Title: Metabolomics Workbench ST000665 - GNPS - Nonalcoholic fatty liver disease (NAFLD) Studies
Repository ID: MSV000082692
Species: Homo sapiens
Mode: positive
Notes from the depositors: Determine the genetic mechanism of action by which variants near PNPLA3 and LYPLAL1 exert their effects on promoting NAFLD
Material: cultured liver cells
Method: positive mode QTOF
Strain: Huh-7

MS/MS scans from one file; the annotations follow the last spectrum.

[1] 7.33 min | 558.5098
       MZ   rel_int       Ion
 211.2064         2
 285.2437        66 C17H33O3+
 299.2594         2
 313.2747        74 C19H37O3+
 523.4726       100 C33H63O4+ (loss of H2O + NH3)
 541.4835         7 C33H65O5+ (loss of NH3)
 558.5104        19 C33H68NO5+ (precursor)
[2] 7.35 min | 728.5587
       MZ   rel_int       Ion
 292.3000         2
 305.2846         1
 311.2584         2 C19H35O3+
 337.2726         2 C21H37O3+
 339.2903        50 C21H39O3+
 365.3048         2 C23H41O3+
 390.2741        25
 392.2937         2
 462.2981         3 C23H45NO6P+
 464.3134         1
 565.5305         1
 587.5402        16 C39H71O3+ (loss of C2H8NO4P)
 710.5445         3 C41H77NO6P+ (loss of H2O)
 728.5579       100 C41H79NO7P+ (precursor)
[3] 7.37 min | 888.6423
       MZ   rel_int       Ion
 184.0730        14 C5H15NO4P+
 589.5136         1
 788.6122         4
 789.6179        21 C48H86O6P+ (loss of C4H5NO2)
 801.6208         1
 885.8097         1
 888.6443       100 C52H91NO8P+ (precursor)
[4] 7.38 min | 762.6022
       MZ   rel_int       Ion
  86.0993         2
 125.0015         4
 184.0747        47 C5H15NO4P+
 184.9647         3
 185.0758         1
 524.3705         2 C26H55NO7P+
 579.5326         2
 760.1576         6
 762.5953       100 C42H85NO8P+ (precursor)
[5] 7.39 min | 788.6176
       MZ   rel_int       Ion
  86.0988         2
 125.0012         4
 166.0634         1
 184.0739        36 C5H15NO4P+
 184.8523         2
 184.8671         1
 184.9635         3
 185.0704         3
 185.1702         2
 504.3418         1
 506.3592         1
 524.3688         3 C26H55NO7P+
 605.5453         1
 786.0883         8
 788.6067       100
[6] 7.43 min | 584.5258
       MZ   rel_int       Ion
 211.2065         2
 265.2536         2
 285.2441        61 C17H33O3+
 311.2598        25 C19H35O3+
 313.2753        29 C19H37O3+
 339.2909        65 C21H39O3+
 549.4873       100 C35H65O4+ (loss of H2O + NH3)
 567.4987        10 C35H67O5+ (loss of NH3)
 584.5240        21 C35H70NO5+ (precursor)
[7] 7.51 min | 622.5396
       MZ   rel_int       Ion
 263.2382         2
 285.2432         3
 299.2586         4
 311.2591        28 C19H35O3+
 323.2583        12 C20H35O3+
 325.2751        49 C20H37O3+
 337.2741        35 C21H37O3+
 339.2904        29 C21H39O3+
 351.2909        22 C22H39O3+
 363.2942         2
 587.5032       100 C38H67O4+ (loss of H2O + NH3)
 605.5128        24 C38H69O5+ (loss of NH3)
 622.5396        54 C38H72NO5+ (precursor)
[8] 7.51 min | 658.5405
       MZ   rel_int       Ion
 227.1800         2
 257.2480         2
 293.2280         7 C22H29+
 311.2386        12 C22H31O+
 313.2748       100 C19H37O3+
 385.2753        17 C25H37O3+
 623.5040        20 C41H67O4+ (loss of H2O + NH3)
 641.5139        19 C41H69O5+ (loss of NH3)
 658.5392        34 C41H72NO5+ (precursor)

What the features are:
1 (558.5098): diacylglycerol; DG 14:0_16:0; C33H64O5; [M+NH4]+.
2 (728.5587): The ion is C41H79NO7P+. Class: Glycerophospholipids.
3 (888.6423): phosphatidylcholine; PC 44:7; C52H90NO8P; [M+H]+. Sum composition; the individual chains are not resolved.
4 (762.6022): Fragments are those of a phosphatidylcholine. Mass fits PC 34:0, C42H84NO8P, as [M+H]+.
5 (788.6176): Lipid: PC 36:1 (C44H86NO8P, [M+H]+). Sum composition; the individual chains are not resolved.
6 (584.5258): Fragments are those of a diacylglycerol. Mass fits DG 32:1, C35H66O5, as [M+NH4]+. Sum composition; the individual chains are not resolved.
7 (622.5396): DG 35:3, C38H68O5, [M+NH4]+; diacylglycerol by its class-specific fragments. Sum composition; the individual chains are not resolved.
8 (658.5405): Head-group and chain ions give diacylglycerol: DG 16:0_22:6, C41H68O5, [M+NH4]+. Double-bond positions are not determined.
